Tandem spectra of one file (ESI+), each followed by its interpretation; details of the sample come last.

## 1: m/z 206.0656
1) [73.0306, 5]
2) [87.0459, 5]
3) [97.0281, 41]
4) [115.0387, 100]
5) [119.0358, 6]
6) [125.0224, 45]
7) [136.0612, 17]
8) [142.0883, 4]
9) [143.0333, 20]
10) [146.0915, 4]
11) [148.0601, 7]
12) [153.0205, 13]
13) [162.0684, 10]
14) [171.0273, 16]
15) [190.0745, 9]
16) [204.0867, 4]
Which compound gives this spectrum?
The ion is C7H12NO6+. (p = 0.91). Retention 0.4 min.
Annotated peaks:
m/z 171.0273 C7H7O5+ (loss of H2O + NH3)
m/z 148.0601 C5H10NO4+ (loss of C2H2O2)
m/z 143.0333 C6H7O4+ (loss of CH5NO2)
m/z 125.0224 C6H5O3+ (loss of CH7NO3)
m/z 115.0387 C5H7O3+ (loss of C2H5NO3)
m/z 97.0281 C5H5O2+ (loss of C2H7NO4)

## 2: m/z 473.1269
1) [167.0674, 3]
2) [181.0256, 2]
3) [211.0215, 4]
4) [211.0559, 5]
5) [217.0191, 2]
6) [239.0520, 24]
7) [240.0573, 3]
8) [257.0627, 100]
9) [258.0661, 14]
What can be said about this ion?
Likely formula C18H26O13 ([M+Na]+, ion C18H26NaO13+). (p = 0.96). Retention 1.6 min.
Annotated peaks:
m/z 257.0627 C9H14NaO7+
m/z 239.0520 C9H12NaO6+
m/z 211.0215 C7H8NaO6+

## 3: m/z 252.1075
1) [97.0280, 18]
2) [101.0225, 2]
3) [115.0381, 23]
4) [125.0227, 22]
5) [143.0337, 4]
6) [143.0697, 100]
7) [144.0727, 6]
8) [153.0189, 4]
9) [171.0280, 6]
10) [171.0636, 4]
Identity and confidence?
The ion is C9H18NO7+. Likely class: Carboxylic acids and derivatives. (p = 0.99). Retention 1.2 min.
Annotated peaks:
m/z 171.0280 C7H7O5+ (loss of C2H11NO2)
m/z 143.0697 C7H11O3+ (loss of C2H7NO4)
m/z 143.0337 C6H7O4+ (loss of C3H11NO3)
m/z 125.0227 C6H5O3+ (loss of C3H13NO4)
m/z 115.0381 C5H7O3+ (loss of C4H11NO4)
m/z 97.0280 C5H5O2+ (loss of C4H13NO5)

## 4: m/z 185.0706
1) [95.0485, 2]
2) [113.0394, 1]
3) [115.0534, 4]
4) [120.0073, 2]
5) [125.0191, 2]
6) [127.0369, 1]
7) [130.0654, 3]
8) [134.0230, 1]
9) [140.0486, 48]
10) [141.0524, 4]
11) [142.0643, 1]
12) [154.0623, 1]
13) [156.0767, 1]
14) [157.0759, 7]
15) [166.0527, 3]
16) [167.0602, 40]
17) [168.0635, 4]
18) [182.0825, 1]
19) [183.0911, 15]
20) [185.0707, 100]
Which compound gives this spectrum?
Likely formula C11H8N2O ([M+H]+, ion C11H9N2O+). (p = 0.96). Retention 3.4 min.
Annotated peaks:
m/z 185.0707 C11H9N2O+ precursor
m/z 167.0602 C11H7N2+ (loss of H2O)
m/z 157.0759 C10H9N2+ (loss of CO)
m/z 140.0486 C10H6N+ (loss of CH3NO)
m/z 130.0654 C9H8N+ (loss of C2HNO)
m/z 115.0534 C9H7+ (loss of C2H2N2O)

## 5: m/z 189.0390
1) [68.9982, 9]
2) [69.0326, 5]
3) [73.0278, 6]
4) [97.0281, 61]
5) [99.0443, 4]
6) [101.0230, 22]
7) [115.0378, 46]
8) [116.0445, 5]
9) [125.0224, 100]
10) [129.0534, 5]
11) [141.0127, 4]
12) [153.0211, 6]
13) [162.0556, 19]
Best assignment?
The ion is C7H9O6+. (p = 1.00). Retention 1.5 min.
Annotated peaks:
m/z 125.0224 C6H5O3+ (loss of CH2O2 + H2O)
m/z 115.0378 C5H7O3+ (loss of C2H2O3)
m/z 101.0230 C4H5O3+ (loss of C3H4O3)
m/z 99.0443 C5H7O2+ (loss of C2H2O4)
m/z 97.0281 C5H5O2+ (loss of C2H4O4)
m/z 73.0278 C3H5O2+ (loss of C4H4O4)
m/z 69.0326 C4H5O+ (loss of C3H4O5)

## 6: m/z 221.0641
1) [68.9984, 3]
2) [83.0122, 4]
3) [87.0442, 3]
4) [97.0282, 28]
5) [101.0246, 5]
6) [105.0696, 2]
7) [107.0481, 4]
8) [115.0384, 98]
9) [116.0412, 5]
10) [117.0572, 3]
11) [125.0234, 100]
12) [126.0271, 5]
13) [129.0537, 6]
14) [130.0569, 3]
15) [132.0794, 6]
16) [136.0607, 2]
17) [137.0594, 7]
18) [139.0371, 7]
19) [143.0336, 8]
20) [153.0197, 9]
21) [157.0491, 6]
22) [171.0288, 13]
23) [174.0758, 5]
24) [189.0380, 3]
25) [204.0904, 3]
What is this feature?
Likely formula C8H12O7 ([M+H]+, ion C8H13O7+). (p = 0.98). Retention 0.5 min.
Annotated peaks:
m/z 171.0288 C7H7O5+ (loss of CH6O2)
m/z 157.0491 C7H9O4+ (loss of CH2O2 + H2O)
m/z 143.0336 C6H7O4+ (loss of C2H6O3)
m/z 129.0537 C6H9O3+ (loss of C2H4O4)
m/z 125.0234 C6H5O3+ (loss of C2H8O4)
m/z 115.0384 C5H7O3+ (loss of C3H6O4)
m/z 97.0282 C5H5O2+ (loss of C3H8O5)
m/z 83.0122 C4H3O2+ (loss of C4H10O5)

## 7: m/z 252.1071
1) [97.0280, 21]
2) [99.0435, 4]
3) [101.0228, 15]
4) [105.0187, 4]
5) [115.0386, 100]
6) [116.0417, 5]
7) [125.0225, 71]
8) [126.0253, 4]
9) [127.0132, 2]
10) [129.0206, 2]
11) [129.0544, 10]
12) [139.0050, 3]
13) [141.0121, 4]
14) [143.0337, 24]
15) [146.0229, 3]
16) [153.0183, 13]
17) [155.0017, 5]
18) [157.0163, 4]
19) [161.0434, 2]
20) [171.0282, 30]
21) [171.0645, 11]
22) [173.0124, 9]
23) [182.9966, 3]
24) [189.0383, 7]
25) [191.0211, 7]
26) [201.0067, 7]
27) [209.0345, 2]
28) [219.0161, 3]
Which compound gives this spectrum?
Likely formula C9H14O7 ([M+NH4]+, ion C9H18NO7+). Likely class: Carboxylic acids and derivatives. (p = 0.99). Retention 1.6 min.
Annotated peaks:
m/z 189.0383 C7H9O6+ (loss of C2H9NO)
m/z 171.0645 C8H11O4+ (loss of CH7NO3)
m/z 171.0282 C7H7O5+ (loss of C2H11NO2)
m/z 153.0183 C7H5O4+ (loss of C2H13NO3)
m/z 143.0337 C6H7O4+ (loss of C3H11NO3)
m/z 129.0544 C6H9O3+ (loss of C3H9NO4)
m/z 125.0225 C6H5O3+ (loss of C3H13NO4)
m/z 115.0386 C5H7O3+ (loss of C4H11NO4)
m/z 101.0228 C4H5O3+ (loss of C5H13NO4)
m/z 99.0435 C5H7O2+ (loss of C4H11NO5)
m/z 97.0280 C5H5O2+ (loss of C4H13NO5)

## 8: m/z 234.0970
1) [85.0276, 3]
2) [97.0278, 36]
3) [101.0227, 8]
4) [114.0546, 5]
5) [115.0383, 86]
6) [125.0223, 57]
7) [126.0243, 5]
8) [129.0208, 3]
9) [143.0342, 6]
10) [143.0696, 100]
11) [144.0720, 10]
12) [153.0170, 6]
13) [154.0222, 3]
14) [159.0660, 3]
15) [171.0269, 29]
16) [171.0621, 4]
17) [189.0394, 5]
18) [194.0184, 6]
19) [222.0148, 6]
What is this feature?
Likely formula C9H12O6 ([M+NH4]+, ion C9H16NO6+). (p = 0.99). Retention 1.0 min.
Annotated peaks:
m/z 189.0394 C7H9O6+ (loss of C2H7N)
m/z 153.0170 C7H5O4+ (loss of C2H11NO2)
m/z 143.0696 C7H11O3+ (loss of C2H5NO3)
m/z 143.0342 C6H7O4+ (loss of C3H9NO2)
m/z 125.0223 C6H5O3+ (loss of C3H11NO3)
m/z 115.0383 C5H7O3+ (loss of C4H9NO3)
m/z 101.0227 C4H5O3+ (loss of C5H11NO3)
m/z 97.0278 C5H5O2+ (loss of C4H11NO4)

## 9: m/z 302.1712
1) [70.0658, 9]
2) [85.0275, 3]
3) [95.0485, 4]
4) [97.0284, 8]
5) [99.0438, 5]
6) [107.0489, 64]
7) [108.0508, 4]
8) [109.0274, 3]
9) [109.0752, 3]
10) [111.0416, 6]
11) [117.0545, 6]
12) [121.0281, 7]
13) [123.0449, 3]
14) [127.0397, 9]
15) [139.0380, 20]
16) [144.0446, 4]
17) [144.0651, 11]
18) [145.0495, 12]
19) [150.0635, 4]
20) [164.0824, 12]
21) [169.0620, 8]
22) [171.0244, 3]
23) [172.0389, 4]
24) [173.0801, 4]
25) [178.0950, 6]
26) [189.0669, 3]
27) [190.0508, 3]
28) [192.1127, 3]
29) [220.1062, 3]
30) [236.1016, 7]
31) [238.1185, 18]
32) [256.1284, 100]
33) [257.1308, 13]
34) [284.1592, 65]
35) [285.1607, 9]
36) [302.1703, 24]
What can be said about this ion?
Formula only (level 4): C13H23N3O5, [M+H]+. Retention 0.5 min.
Annotated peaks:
m/z 302.1703 C13H24N3O5+ precursor
m/z 284.1592 C13H22N3O4+ (loss of H2O)
m/z 256.1284 C11H18N3O4+ (loss of C2H6O)
m/z 238.1185 C11H16N3O3+ (loss of C2H8O2)
m/z 236.1016 C11H14N3O3+ (loss of C2H10O2)
m/z 173.0801 C8H13O4+ (loss of C5H11N3O)
m/z 164.0824 C10H12O2+•
m/z 145.0495 C6H9O4+ (loss of C7H15N3O)
m/z 144.0651 C6H10NO3+ (loss of C7H14N2O2)
m/z 144.0446 C9H6NO+ (loss of C4H18N2O4)
m/z 139.0380 C7H7O3+ (loss of C6H17N3O2)
m/z 121.0281 C7H5O2+ (loss of C6H19N3O3)
m/z 117.0545 C5H9O3+ (loss of C8H15N3O2)
m/z 107.0489 C7H7O+ (loss of C6H17N3O4)
m/z 99.0438 C5H7O2+
m/z 97.0284 C5H5O2+
m/z 95.0485 C6H7O+
m/z 70.0658 C4H8N+

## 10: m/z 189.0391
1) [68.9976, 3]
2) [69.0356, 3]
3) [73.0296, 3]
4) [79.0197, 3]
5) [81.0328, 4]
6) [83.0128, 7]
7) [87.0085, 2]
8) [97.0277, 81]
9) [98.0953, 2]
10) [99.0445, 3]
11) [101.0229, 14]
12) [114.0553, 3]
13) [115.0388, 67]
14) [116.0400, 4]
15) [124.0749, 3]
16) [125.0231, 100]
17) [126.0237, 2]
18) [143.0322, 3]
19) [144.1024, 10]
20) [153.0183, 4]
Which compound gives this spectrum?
The ion is C7H9O6+. (p = 1.00). Retention 0.4 min.
Annotated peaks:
m/z 153.0183 C7H5O4+ (loss of 2 H2O)
m/z 125.0231 C6H5O3+ (loss of CH2O2 + H2O)
m/z 115.0388 C5H7O3+ (loss of C2H2O3)
m/z 101.0229 C4H5O3+ (loss of C3H4O3)
m/z 97.0277 C5H5O2+ (loss of C2H4O4)
m/z 83.0128 C4H3O2+ (loss of C3H6O4)
m/z 81.0328 C5H5O+ (loss of C2H4O5)

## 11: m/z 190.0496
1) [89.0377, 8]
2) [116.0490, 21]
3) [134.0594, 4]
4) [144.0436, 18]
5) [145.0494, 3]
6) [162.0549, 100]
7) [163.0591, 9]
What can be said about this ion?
Neutral formula C10H7NO3 ([M+H]+); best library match Kynurenic acid, SMILES c1ccc2c(=O)cc(C(=O)O)[nH]c2c1. Stereochemistry is not determined. (Organoheterocyclic compounds / Quinolines and derivatives). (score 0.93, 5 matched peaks). Retention 1.3 min.
Annotated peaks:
m/z 162.0549 C9H8NO2+ (loss of CO)
m/z 144.0436 C9H6NO+ (loss of CH2O2)
m/z 134.0594 C8H8NO+ (loss of C2O2)
m/z 116.0490 C8H6N+ (loss of C2H2O3)
m/z 89.0377 C7H5+ (loss of C3H3NO3)

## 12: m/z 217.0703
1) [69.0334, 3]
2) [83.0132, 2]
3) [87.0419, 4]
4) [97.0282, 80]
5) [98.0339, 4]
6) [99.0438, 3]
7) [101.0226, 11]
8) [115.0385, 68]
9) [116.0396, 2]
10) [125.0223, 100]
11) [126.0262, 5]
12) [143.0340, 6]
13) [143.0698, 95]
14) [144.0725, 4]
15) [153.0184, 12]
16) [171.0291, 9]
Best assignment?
Likely formula C9H12O6 ([M+H]+, ion C9H13O6+). (p = 0.86). Retention 0.9 min.
Annotated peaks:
m/z 171.0291 C7H7O5+ (loss of C2H6O)
m/z 153.0184 C7H5O4+ (loss of C2H8O2)
m/z 143.0698 C7H11O3+ (loss of C2H2O3)
m/z 143.0340 C6H7O4+ (loss of C3H6O2)
m/z 125.0223 C6H5O3+ (loss of C3H8O3)
m/z 115.0385 C5H7O3+ (loss of C4H6O3)
m/z 101.0226 C4H5O3+ (loss of C5H8O3)
m/z 97.0282 C5H5O2+ (loss of C4H8O4)

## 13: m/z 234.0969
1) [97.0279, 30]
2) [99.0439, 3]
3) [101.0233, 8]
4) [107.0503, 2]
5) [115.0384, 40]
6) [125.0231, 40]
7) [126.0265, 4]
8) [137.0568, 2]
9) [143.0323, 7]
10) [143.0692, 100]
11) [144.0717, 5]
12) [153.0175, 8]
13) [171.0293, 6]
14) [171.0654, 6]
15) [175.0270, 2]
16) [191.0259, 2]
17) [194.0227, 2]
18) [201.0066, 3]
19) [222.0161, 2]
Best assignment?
Likely formula C9H12O6 ([M+NH4]+, ion C9H16NO6+). (p = 0.98). Retention 1.4 min.
Annotated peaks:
m/z 171.0654 C8H11O4+ (loss of CH5NO2)
m/z 153.0175 C7H5O4+ (loss of C2H11NO2)
m/z 143.0692 C7H11O3+ (loss of C2H5NO3)
m/z 125.0231 C6H5O3+ (loss of C3H11NO3)
m/z 115.0384 C5H7O3+ (loss of C4H9NO3)
m/z 101.0233 C4H5O3+ (loss of C5H11NO3)
m/z 97.0279 C5H5O2+ (loss of C4H11NO4)

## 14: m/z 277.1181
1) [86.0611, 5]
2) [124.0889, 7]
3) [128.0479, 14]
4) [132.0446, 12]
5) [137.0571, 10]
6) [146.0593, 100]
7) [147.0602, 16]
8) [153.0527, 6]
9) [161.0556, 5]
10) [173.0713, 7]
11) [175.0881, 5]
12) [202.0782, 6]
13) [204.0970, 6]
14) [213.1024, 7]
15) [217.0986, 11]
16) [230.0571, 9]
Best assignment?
Likely formula C14H16N2O4 ([M+H]+, ion C14H17N2O4+). (p = 0.90). Retention 3.0 min.
Annotated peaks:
m/z 213.1024 C13H13N2O+ (loss of CH2O2 + H2O)
m/z 173.0713 C10H9N2O+ (loss of C4H8O3)
m/z 161.0556 C5H9N2O4+ (loss of C9H8)
m/z 146.0593 C9H8NO+ (loss of C5H9NO3)
m/z 132.0446 C8H6NO+ (loss of C6H11NO3)

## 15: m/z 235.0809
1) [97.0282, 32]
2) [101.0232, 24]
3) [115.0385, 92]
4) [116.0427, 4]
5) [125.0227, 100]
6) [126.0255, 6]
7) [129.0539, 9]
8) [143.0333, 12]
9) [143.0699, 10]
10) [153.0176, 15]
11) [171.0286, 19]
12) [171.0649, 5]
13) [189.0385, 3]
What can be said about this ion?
Likely formula C9H14O7 ([M+H]+, ion C9H15O7+). Likely class: Carboxylic acids and derivatives. (p = 0.99). Retention 1.5 min.
Annotated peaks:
m/z 171.0649 C8H11O4+ (loss of CH2O2 + H2O)
m/z 171.0286 C7H7O5+ (loss of C2H8O2)
m/z 153.0176 C7H5O4+ (loss of C2H10O3)
m/z 143.0699 C7H11O3+ (loss of C2H4O4)
m/z 143.0333 C6H7O4+ (loss of C3H8O3)
m/z 129.0539 C6H9O3+ (loss of C3H6O4)
m/z 125.0227 C6H5O3+ (loss of C3H10O4)
m/z 115.0385 C5H7O3+ (loss of C4H8O4)
m/z 101.0232 C4H5O3+ (loss of C5H10O4)
m/z 97.0282 C5H5O2+ (loss of C4H10O5)

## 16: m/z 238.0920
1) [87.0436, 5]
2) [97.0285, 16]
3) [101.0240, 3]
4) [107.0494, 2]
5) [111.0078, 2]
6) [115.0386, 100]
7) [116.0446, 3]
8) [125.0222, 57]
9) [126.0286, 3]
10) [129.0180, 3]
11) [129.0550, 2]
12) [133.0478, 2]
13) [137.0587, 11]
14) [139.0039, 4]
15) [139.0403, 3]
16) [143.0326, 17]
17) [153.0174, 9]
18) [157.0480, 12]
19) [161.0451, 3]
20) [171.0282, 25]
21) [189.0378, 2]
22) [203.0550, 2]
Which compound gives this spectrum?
Likely formula C8H12O7 ([M+NH4]+, ion C8H16NO7+). (p = 0.98). Retention 0.7 min.
Annotated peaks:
m/z 171.0282 C7H7O5+ (loss of CH9NO2)
m/z 153.0174 C7H5O4+ (loss of CH11NO3)
m/z 143.0326 C6H7O4+ (loss of C2H9NO3)
m/z 125.0222 C6H5O3+ (loss of C2H11NO4)
m/z 115.0386 C5H7O3+ (loss of C3H9NO4)
m/z 97.0285 C5H5O2+ (loss of C3H11NO5)
m/z 87.0436 C4H7O2+ (loss of C4H9NO5)

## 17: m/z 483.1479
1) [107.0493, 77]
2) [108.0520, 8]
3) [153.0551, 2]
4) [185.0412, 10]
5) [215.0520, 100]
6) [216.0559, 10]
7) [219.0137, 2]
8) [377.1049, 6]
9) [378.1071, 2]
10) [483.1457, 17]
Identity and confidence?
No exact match. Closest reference: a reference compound, CCC(C)(O)C(O)C(=O)OCc1ccc(OC2OC(CO)C(O)C(O)C2O)cc1 ([M+Na]+ 439.1575), shifted by +43.9898 (+CO2). Formula C20H28O12, [M+Na]+. Suggests a carboxyl group added. Treat the relationship as a lead only. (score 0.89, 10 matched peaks). Retention 2.8 min.
Annotated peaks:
m/z 483.1457 C20H28NaO12+ precursor
m/z 377.1049 C13H22NaO11+ (loss of C7H6O)
m/z 215.0520 C7H12NaO6+
m/z 185.0412 C6H10NaO5+
m/z 153.0551 C8H9O3+
m/z 107.0493 C7H7O+

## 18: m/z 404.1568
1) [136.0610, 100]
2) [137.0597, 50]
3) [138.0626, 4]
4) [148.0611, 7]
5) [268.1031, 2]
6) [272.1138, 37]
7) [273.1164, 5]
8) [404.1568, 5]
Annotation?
Likely formula C18H21N5O6 ([M+H]+, ion C18H22N5O6+). Likely class: Purine nucleosides. (p = 1.00). Retention 3.4 min.
Annotated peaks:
m/z 404.1568 C18H22N5O6+ precursor
m/z 272.1138 C13H14N5O2+ (loss of C5H8O4)
m/z 148.0611 C6H6N5+
m/z 137.0597 C8H9O2+
Candidates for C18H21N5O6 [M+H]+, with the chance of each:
COc1cc(CNc2ncnc3c2ncn3C2OC(CO)C(O)C2O)ccc1O: 0.48
COc1cccc(CNc2ncnc3c2ncn3C2OC(CO)C(O)C2O)c1O: 0.09
something else: 0.43

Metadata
Source given for the study: food metagenome
Acquired on: maXis
Study design: Global FoodOmics survey of thousands of food and beverage samples, ethanol-extracted and profiled by untargeted LC-MS/MS. It includes a cider fermentation time series of apple juice and skin sampled over fermentation days across orchards and apple varieties.
Sample: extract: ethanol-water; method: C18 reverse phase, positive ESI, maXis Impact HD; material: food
Data set: GFOP - Food - Plate1-26;28
Repository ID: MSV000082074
